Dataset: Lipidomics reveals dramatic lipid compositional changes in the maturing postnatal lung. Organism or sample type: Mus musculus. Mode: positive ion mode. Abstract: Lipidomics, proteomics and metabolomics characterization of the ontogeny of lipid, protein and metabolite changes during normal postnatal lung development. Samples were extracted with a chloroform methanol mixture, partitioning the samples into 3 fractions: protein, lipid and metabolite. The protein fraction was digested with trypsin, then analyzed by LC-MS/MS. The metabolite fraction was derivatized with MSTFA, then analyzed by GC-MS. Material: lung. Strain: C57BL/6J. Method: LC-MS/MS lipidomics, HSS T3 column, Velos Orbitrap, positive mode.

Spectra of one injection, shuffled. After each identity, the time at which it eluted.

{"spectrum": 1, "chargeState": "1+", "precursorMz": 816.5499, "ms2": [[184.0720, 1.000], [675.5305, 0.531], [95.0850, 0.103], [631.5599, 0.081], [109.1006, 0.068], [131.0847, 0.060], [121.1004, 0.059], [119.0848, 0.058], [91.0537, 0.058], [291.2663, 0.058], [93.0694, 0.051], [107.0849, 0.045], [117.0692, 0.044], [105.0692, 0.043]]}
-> The ion is C47H79NO8P+. RT = 53.5 min.
Assigned peaks: 675.5305 C45H71O4+ | 631.5599 C41H75O4+ | 291.2663 C20H35O+ | 184.0720 C5H15NO4P+ | 131.0847 C10H11+ | 121.1004 C9H13+ | 119.0848 C9H11+ | 117.0692 C9H9+ | 109.1006 C8H13+ | 107.0849 C8H11+ | 105.0692 C8H9+ | 95.0850 C7H11+ | 93.0694 C7H9+ | 91.0537 C7H7+

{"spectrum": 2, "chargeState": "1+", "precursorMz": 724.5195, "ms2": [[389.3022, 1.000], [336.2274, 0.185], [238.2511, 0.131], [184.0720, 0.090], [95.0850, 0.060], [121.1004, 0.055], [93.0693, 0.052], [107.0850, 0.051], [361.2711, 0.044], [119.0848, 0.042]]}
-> Ion C41H75NO7P+, likely [M+H]+ of C41H74NO7P; structure open. RT = 54.0 min.
Assigned peaks: 389.3022 C25H41O3+ | 361.2711 C23H37O3+ | 336.2274 C16H35NO4P+ | 238.2511 C16H32N+ | 184.0720 C5H15NO4P+ | 121.1004 C9H13+ | 119.0848 C9H11+ | 107.0850 C8H11+ | 95.0850 C7H11+ | 93.0693 C7H9+

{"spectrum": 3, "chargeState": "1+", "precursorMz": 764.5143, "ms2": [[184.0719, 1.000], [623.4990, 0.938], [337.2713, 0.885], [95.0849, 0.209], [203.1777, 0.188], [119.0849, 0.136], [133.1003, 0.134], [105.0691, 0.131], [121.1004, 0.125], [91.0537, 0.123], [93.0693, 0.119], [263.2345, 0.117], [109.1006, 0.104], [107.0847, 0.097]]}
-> The ion is C43H75NO8P+. RT = 50.7 min.
Assigned peaks: 623.4990 C41H67O4+ | 337.2713 C21H37O3+ | 263.2345 C18H31O+ | 203.1777 C15H23+ | 184.0719 C5H15NO4P+ | 133.1003 C10H13+ | 121.1004 C9H13+ | 119.0849 C9H11+ | 109.1006 C8H13+ | 107.0847 C8H11+ | 105.0691 C8H9+ | 95.0849 C7H11+ | 93.0693 C7H9+ | 91.0537 C7H7+

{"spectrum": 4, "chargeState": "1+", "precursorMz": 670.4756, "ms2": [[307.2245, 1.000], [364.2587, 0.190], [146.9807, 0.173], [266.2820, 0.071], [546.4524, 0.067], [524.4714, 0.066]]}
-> The ion is C37H69NO7P+. RT = 50.8 min.
Assigned peaks: 364.2587 C18H39NO4P+ | 307.2245 C19H31O3+ | 266.2820 C18H36N+

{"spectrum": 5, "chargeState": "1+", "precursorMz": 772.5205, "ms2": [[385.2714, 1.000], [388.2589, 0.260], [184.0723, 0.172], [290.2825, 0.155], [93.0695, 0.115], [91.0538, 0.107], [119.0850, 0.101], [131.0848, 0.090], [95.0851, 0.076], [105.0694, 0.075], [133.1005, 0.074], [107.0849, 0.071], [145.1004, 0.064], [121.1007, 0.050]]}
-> Ion C45H75NO7P+, likely [M+H]+ of C45H74NO7P; structure open. RT = 51.9 min.
Assigned peaks: 388.2589 C20H39NO4P+ | 385.2714 C25H37O3+ | 290.2825 C20H36N+ | 184.0723 C5H15NO4P+ | 145.1004 C11H13+ | 133.1005 C10H13+ | 131.0848 C10H11+ | 121.1007 C9H13+ | 119.0850 C9H11+ | 107.0849 C8H11+ | 105.0694 C8H9+ | 95.0851 C7H11+ | 93.0695 C7H9+ | 91.0538 C7H7+

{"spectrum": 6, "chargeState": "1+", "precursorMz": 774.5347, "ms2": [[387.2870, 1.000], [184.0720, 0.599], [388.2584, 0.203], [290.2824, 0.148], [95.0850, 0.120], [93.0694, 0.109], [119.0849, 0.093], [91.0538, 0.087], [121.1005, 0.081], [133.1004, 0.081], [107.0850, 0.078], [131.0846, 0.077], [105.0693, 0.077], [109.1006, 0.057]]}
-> The ion is C45H77NO7P+. Likely class: Glycerophospholipids. RT = 53.4 min.
Assigned peaks: 388.2584 C20H39NO4P+ | 387.2870 C25H39O3+ | 290.2824 C20H36N+ | 184.0720 C5H15NO4P+ | 133.1004 C10H13+ | 131.0846 C10H11+ | 121.1005 C9H13+ | 119.0849 C9H11+ | 109.1006 C8H13+ | 107.0850 C8H11+ | 105.0693 C8H9+ | 95.0850 C7H11+ | 93.0694 C7H9+ | 91.0538 C7H7+

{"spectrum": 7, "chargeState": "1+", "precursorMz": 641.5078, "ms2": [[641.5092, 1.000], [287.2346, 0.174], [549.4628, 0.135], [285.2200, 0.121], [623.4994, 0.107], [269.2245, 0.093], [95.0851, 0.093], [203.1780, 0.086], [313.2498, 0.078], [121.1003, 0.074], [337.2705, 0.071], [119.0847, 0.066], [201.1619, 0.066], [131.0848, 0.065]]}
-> Ion C41H69O5+, likely [M+H]+ of C41H68O5; structure open. RT = 56.6 min.
Assigned peaks: 641.5092 precursor | 623.4994 C41H67O4+ (loss of H2O) | 549.4628 C38H61O2+ (loss of C3H8O3) | 337.2705 C21H37O3+ | 313.2498 C22H33O+ | 287.2346 C20H31O+ | 285.2200 C20H29O+ | 269.2245 C20H29+ | 203.1780 C15H23+ | 201.1619 C15H21+ | 131.0848 C10H11+ | 121.1003 C9H13+ | 119.0847 C9H11+ | 95.0851 C7H11+

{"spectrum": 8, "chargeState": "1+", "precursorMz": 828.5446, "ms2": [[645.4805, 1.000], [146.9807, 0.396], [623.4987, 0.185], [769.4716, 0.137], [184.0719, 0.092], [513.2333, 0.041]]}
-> Ion C46H80NNaO8P+, likely [M+Na]+ of C46H80NO8P; structure open. RT = 51.3 min.
Assigned peaks: 769.4716 C43H71NaO8P+ (loss of C3H9N) | 513.2333 C27H39NaO6P+ | 146.9807 C2H5NaO4P+

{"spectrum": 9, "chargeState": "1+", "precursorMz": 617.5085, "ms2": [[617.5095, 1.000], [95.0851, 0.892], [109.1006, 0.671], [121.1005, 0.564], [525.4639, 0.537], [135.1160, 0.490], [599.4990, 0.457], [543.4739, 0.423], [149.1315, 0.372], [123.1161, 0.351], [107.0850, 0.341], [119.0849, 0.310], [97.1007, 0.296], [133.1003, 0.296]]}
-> Tentative composition C39H69O5+. RT = 56.9 min.
Assigned peaks: 617.5095 precursor | 599.4990 C39H67O4+ (loss of H2O) | 543.4739 C36H63O3+ (loss of C3H6O2) | 525.4639 C36H61O2+ (loss of C3H8O3) | 149.1315 C11H17+ | 135.1160 C10H15+ | 133.1003 C10H13+ | 123.1161 C9H15+ | 121.1005 C9H13+ | 119.0849 C9H11+ | 109.1006 C8H13+ | 107.0850 C8H11+ | 97.1007 C7H13+ | 95.0851 C7H11+

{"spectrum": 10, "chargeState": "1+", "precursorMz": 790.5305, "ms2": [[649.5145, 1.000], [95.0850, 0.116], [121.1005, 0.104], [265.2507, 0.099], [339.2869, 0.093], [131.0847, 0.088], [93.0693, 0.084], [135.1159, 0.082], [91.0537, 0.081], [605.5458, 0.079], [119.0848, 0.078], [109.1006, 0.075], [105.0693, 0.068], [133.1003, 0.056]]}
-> Lipid: PE 40:7 (C45H76NO8P, [M+H]+). RT = 53.0 min.
Assigned peaks: 649.5145 C43H69O4+ | 605.5458 C39H73O4+ | 339.2869 C21H39O3+ | 265.2507 C18H33O+ | 135.1159 C10H15+ | 133.1003 C10H13+ | 131.0847 C10H11+ | 121.1005 C9H13+ | 119.0848 C9H11+ | 109.1006 C8H13+ | 105.0693 C8H9+ | 95.0850 C7H11+ | 93.0693 C7H9+ | 91.0537 C7H7+

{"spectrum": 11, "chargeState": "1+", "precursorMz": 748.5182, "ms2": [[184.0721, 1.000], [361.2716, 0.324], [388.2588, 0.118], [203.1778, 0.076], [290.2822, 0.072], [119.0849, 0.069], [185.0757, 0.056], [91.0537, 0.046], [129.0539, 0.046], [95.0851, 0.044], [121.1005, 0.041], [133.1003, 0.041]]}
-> The ion is C43H75NO7P+. RT = 52.7 min.
Assigned peaks: 388.2588 C20H39NO4P+ | 361.2716 C23H37O3+ | 290.2822 C20H36N+ | 203.1778 C15H23+ | 184.0721 C5H15NO4P+ | 133.1003 C10H13+ | 129.0539 C6H9O3+ | 121.1005 C9H13+ | 119.0849 C9H11+ | 95.0851 C7H11+ | 91.0537 C7H7+

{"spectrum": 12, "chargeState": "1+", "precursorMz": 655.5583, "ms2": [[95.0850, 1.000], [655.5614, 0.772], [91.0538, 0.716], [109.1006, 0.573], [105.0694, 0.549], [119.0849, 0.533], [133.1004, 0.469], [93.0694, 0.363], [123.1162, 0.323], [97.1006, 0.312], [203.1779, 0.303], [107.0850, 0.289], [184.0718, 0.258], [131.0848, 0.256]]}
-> Ion C43H75O4+, likely [M+H-H2O]+ of C43H76O5; structure open. RT = 51.4 min.
Assigned peaks: 655.5614 precursor | 203.1779 C15H23+ | 184.0718 C9H12O4+• | 133.1004 C10H13+ | 131.0848 C10H11+ | 123.1162 C9H15+ | 119.0849 C9H11+ | 109.1006 C8H13+ | 107.0850 C8H11+ | 105.0694 C8H9+ | 97.1006 C7H13+ | 95.0850 C7H11+ | 93.0694 C7H9+ | 91.0538 C7H7+

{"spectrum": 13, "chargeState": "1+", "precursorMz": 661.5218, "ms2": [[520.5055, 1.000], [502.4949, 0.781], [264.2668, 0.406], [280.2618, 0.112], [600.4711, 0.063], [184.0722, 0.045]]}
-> [M+H]+ of PE-Cer 34:1;O2, C36H73N2O6P. RT = 50.8 min.
Assigned peaks: 600.4711 C34H67NO5P+ (loss of C2H7NO) | 520.5055 C34H66NO2+ | 502.4949 C34H64NO+ | 280.2618 C18H34NO+ | 264.2668 C18H34N+ | 184.0722 C5H15NO4P+

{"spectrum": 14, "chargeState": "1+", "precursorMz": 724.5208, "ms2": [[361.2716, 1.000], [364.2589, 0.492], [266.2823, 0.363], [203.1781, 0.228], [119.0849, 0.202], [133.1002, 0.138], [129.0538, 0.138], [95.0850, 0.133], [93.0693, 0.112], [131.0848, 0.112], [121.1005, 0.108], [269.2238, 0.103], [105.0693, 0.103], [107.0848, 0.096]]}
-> The ion is C41H75NO7P+. RT = 54.9 min.
Assigned peaks: 364.2589 C18H39NO4P+ | 361.2716 C23H37O3+ | 269.2238 C20H29+ | 266.2823 C18H36N+ | 203.1781 C15H23+ | 133.1002 C10H13+ | 131.0848 C10H11+ | 129.0538 C6H9O3+ | 121.1005 C9H13+ | 119.0849 C9H11+ | 107.0848 C8H11+ | 105.0693 C8H9+ | 95.0850 C7H11+ | 93.0693 C7H9+

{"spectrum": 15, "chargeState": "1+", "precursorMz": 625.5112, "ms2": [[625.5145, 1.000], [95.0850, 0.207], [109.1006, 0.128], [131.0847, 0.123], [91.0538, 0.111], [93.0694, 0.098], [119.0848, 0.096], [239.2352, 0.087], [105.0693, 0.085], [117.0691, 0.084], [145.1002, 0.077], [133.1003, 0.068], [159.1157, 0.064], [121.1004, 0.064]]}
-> The ion is C41H69O4+. RT = 53.4 min.
Assigned peaks: 625.5145 precursor | 239.2352 C16H31O+ | 159.1157 C12H15+ | 145.1002 C11H13+ | 133.1003 C10H13+ | 131.0847 C10H11+ | 121.1004 C9H13+ | 119.0848 C9H11+ | 117.0691 C9H9+ | 109.1006 C8H13+ | 105.0693 C8H9+ | 95.0850 C7H11+ | 93.0694 C7H9+ | 91.0538 C7H7+

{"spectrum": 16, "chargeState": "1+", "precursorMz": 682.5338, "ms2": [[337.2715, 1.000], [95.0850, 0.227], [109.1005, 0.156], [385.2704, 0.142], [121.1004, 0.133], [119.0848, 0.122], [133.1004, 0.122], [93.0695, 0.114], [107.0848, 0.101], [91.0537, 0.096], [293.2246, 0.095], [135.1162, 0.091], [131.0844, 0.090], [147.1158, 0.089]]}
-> Tentative composition C43H72NO5+. RT = 55.9 min.
Assigned peaks: 385.2704 C25H37O3+ | 337.2715 C21H37O3+ | 293.2246 C22H29+ | 147.1158 C11H15+ | 135.1162 C10H15+ | 133.1004 C10H13+ | 131.0844 C10H11+ | 121.1004 C9H13+ | 119.0848 C9H11+ | 109.1005 C8H13+ | 107.0848 C8H11+ | 95.0850 C7H11+ | 93.0695 C7H9+ | 91.0537 C7H7+

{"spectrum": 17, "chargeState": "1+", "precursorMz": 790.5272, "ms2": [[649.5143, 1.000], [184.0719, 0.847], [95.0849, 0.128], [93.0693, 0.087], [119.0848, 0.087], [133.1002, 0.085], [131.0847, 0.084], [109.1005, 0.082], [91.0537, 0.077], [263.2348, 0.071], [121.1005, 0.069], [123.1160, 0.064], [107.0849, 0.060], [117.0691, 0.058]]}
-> The ion is C45H77NO8P+. RT = 51.0 min.
Assigned peaks: 649.5143 C43H69O4+ | 263.2348 C18H31O+ | 184.0719 C5H15NO4P+ | 133.1002 C10H13+ | 131.0847 C10H11+ | 123.1160 C9H15+ | 121.1005 C9H13+ | 119.0848 C9H11+ | 117.0691 C9H9+ | 109.1005 C8H13+ | 107.0849 C8H11+ | 95.0849 C7H11+ | 93.0693 C7H9+ | 91.0537 C7H7+

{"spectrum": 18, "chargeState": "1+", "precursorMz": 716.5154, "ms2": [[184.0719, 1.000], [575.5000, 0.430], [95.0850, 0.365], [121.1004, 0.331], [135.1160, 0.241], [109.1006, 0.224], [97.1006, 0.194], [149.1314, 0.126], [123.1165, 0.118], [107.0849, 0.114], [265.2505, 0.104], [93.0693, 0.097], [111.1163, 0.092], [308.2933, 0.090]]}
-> The ion is C39H75NO8P+. RT = 52.9 min.
Assigned peaks: 575.5000 C37H67O4+ | 308.2933 C20H38NO+ | 265.2505 C18H33O+ | 184.0719 C5H15NO4P+ | 149.1314 C11H17+ | 135.1160 C10H15+ | 123.1165 C9H15+ | 121.1004 C9H13+ | 111.1163 C8H15+ | 109.1006 C8H13+ | 107.0849 C8H11+ | 97.1006 C7H13+ | 95.0850 C7H11+ | 93.0693 C7H9+

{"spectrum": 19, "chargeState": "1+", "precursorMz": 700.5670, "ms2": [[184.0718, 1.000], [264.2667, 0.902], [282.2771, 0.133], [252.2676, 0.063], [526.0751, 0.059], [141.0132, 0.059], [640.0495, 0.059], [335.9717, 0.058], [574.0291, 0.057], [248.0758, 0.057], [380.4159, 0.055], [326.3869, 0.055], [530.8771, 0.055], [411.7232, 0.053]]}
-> Lipid: HexCer 18:1;O2/16:0 (C40H77NO8, [M+H]+). RT = 51.6 min.
Assigned peaks: 282.2771 C18H36NO+ | 264.2667 C18H34N+ | 252.2676 C17H34N+ | 248.0758 C9H14NO7+

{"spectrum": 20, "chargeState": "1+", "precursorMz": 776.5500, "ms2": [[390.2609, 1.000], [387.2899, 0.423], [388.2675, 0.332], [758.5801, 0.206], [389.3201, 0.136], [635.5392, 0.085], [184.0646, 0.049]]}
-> The ion is C45H79NO7P+. RT = 55.5 min.
Assigned peaks: 635.5392 C43H71O3+ | 390.2609 C23H36NO4+ | 389.3201 C29H41+ | 387.2899 C28H37N+•

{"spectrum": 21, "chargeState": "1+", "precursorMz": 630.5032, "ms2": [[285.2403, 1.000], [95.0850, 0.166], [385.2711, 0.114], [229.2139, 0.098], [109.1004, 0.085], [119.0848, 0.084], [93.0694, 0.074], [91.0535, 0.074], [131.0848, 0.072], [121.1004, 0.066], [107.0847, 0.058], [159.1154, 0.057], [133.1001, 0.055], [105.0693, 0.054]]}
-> Level 3: C39H64O5 | [M+NH4]+ | DG 14:0_22:6 or isomer. RT = 54.7 min.
Assigned peaks: 385.2711 C25H37O3+ | 285.2403 C17H33O3+ | 159.1154 C12H15+ | 133.1001 C10H13+ | 131.0848 C10H11+ | 121.1004 C9H13+ | 119.0848 C9H11+ | 109.1004 C8H13+ | 107.0847 C8H11+ | 105.0693 C8H9+ | 95.0850 C7H11+ | 93.0694 C7H9+ | 91.0535 C7H7+

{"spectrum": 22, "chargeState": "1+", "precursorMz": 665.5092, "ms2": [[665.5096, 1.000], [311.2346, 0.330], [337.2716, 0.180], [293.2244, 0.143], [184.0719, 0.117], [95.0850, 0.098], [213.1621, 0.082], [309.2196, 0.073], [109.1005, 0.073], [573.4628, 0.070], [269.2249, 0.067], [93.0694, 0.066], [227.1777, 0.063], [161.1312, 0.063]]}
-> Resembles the [M+H]+ spectrum of DG 40:6 (m/z 669.5453); the precursor differs by -H4. Likely C43H68O5, observed as [M+H]+. Most simply four fewer hydrogens (two more double bonds or rings), position undetermined. The formula is firmer than the structure. RT = 56.0 min.
Assigned peaks: 665.5096 precursor | 337.2716 C21H37O3+ | 311.2346 C22H31O+ | 293.2244 C22H29+ | 269.2249 C20H29+ | 227.1777 C17H23+ | 213.1621 C16H21+ | 161.1312 C12H17+ | 109.1005 C8H13+ | 95.0850 C7H11+ | 93.0694 C7H9+

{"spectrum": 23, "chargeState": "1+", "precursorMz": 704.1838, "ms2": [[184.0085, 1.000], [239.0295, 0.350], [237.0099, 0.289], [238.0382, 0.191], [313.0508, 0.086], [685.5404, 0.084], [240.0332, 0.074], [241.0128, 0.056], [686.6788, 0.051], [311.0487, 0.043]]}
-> Formula only (level 4): C29H32F3N3O14, [M+H]+. RT = 56.7 min.
Assigned peaks: 184.0085 C3H6NO8+

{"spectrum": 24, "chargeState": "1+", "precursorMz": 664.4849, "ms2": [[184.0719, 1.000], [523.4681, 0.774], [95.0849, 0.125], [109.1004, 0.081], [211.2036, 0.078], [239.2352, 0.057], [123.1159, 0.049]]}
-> The ion is C35H71NO8P+. RT = 51.5 min.
Assigned peaks: 523.4681 C33H63O4+ | 239.2352 C16H31O+ | 211.2036 C14H27O+ | 184.0719 C5H15NO4P+ | 123.1159 C9H15+ | 109.1004 C8H13+ | 95.0849 C7H11+

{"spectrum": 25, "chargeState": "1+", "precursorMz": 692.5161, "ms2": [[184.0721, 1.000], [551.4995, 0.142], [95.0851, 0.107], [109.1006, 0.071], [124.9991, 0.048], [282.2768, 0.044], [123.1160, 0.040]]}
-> The ion is C37H75NO8P+. Likely class: Glycerophospholipids. RT = 55.3 min.
Assigned peaks: 551.4995 C35H67O4+ | 282.2768 C18H36NO+ | 184.0721 C5H15NO4P+ | 124.9991 C2H6O4P+ | 123.1160 C9H15+ | 109.1006 C8H13+ | 95.0851 C7H11+
